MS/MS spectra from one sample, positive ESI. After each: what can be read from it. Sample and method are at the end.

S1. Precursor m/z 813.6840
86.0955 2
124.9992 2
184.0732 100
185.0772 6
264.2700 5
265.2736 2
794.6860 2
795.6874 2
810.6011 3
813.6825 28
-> SM 42:2;O2, C47H93N2O6P, [M+H]+; sphingomyelin by its class-specific fragments. Sum composition; the individual chains are not resolved. tR 11.6 min.
Fragment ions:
  m/z 184.0732 C5H15NO4P+
  m/z 264.2700 C18H34N+
  m/z 813.6825 C47H94N2O6P+ precursor

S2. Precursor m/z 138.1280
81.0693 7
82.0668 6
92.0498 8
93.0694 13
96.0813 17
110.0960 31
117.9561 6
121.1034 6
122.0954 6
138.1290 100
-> Composition C9H16N+; not identified further. (p = 1.00). tR 6.5 min.
Fragment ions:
  m/z 81.0693 C6H9+ (C3H7N lost)
  m/z 93.0694 C7H9+ (C2H7N lost)
  m/z 96.0813 C6H10N+ (C3H6 lost)
  m/z 110.0960 C7H12N+ (C2H4 lost)
  m/z 122.0954 C8H12N+ (CH4 lost)
  m/z 138.1290 C9H16N+ precursor

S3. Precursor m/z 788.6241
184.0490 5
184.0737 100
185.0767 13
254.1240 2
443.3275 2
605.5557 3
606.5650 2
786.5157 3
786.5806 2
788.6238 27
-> C44H87NO8P+; most likely C44H86NO8P as [M+H]+. No structure assigned. Likely class: Glycerophospholipids. (p = 0.93). tR 9.8 min.
Fragment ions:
  m/z 184.0737 C5H15NO4P+
  m/z 788.6238 C44H87NO8P+ precursor

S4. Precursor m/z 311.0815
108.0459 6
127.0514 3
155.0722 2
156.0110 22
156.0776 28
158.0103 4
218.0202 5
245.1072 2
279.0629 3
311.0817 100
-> Composition C12H15N4O4S+; not identified further. (p = 1.00). tR 4.8 min.
Fragment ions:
  m/z 127.0514 C5H7N2O2+ (C7H8N2O2S lost)
  m/z 156.0110 C6H6NO2S+ (C6H9N3O2 lost)
  m/z 156.0776 C6H10N3O2+ (C6H5NO2S lost)
  m/z 311.0817 C12H15N4O4S+ precursor

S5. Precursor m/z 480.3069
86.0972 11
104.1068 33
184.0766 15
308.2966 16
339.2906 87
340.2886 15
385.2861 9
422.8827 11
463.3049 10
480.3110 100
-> Composition C23H47NO7P+; not identified further. (p = 0.98). tR 8.4 min.
Fragment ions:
  m/z 86.0972 C5H12N+
  m/z 104.1068 C5H14NO+
  m/z 184.0766 C12H10NO+
  m/z 308.2966 C20H38NO+ (C3H9O6P lost)
  m/z 339.2906 C21H39O3+ (C2H8NO4P lost)
  m/z 385.2861 C22H42O3P+ (CH5NO4 lost)
  m/z 480.3110 C23H47NO7P+ precursor

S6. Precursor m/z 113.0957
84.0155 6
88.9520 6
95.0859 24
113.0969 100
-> C7H13O+; most likely C7H12O as [M+H]+. No structure assigned. (p = 0.90). tR 3.0 min.
Structure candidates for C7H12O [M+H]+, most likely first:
  2-methylcyclohexanone, CC1CCCCC1=O, p=0.34
  5-Methyl-5-hexen-2-one, C=C(C)CCC(C)=O, p=0.04
  none of these, p=0.62
Fragment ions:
  m/z 95.0859 C7H11+ (H2O lost)
  m/z 113.0969 C7H13O+ precursor

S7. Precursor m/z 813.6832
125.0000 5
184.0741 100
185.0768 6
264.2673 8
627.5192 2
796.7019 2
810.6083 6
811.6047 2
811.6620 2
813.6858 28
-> Fragments are those of a sphingomyelin. Mass fits SM 42:2;O2, C47H93N2O6P, as [M+H]+. Only the total of carbons and double bonds is known. tR 10.6 min.
Fragment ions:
  m/z 125.0000 C2H6O4P+
  m/z 184.0741 C5H15NO4P+
  m/z 264.2673 C18H34N+
  m/z 813.6858 C47H94N2O6P+ precursor

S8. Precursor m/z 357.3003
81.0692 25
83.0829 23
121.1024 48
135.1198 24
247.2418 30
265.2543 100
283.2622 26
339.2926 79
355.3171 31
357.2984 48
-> Composition C21H41O4+; not identified further. (p = 1.00). tR 10.1 min.
Fragment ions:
  m/z 81.0692 C6H9+
  m/z 121.1024 C9H13+
  m/z 247.2418 C18H31+ (C3H10O4 lost)
  m/z 265.2543 C18H33O+ (C3H8O3 lost)
  m/z 283.2622 C18H35O2+ (C3H6O2 lost)
  m/z 339.2926 C21H39O3+ (H2O lost)
  m/z 357.2984 C21H41O4+ precursor

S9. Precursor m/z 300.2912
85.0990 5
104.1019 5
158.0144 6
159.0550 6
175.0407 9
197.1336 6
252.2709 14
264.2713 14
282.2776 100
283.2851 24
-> C18H38NO2+; most likely C18H37NO2 as [M+H]+. No structure assigned. (p = 0.90). tR 7.7 min.
Fragment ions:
  m/z 252.2709 C17H34N+ (CH4O2 lost)
  m/z 282.2776 C18H36NO+ (H2O lost)

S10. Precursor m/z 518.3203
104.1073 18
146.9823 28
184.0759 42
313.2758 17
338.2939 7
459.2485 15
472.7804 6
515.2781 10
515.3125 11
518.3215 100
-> Composition C24H50NNaO7P+; not identified further. Likely class: Glycerophospholipids. (p = 0.93). tR 8.1 min.
Fragment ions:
  m/z 104.1073 C5H14NO+
  m/z 146.9823 C2H5NaO4P+
  m/z 184.0759 C12H10NO+
  m/z 313.2758 C19H37O3+
  m/z 459.2485 C21H41NaO7P+ (C3H9N lost)
  m/z 518.3215 C24H50NNaO7P+ precursor

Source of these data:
Species: Mus musculus
Instrument: maXis
Material: fetal liver
Data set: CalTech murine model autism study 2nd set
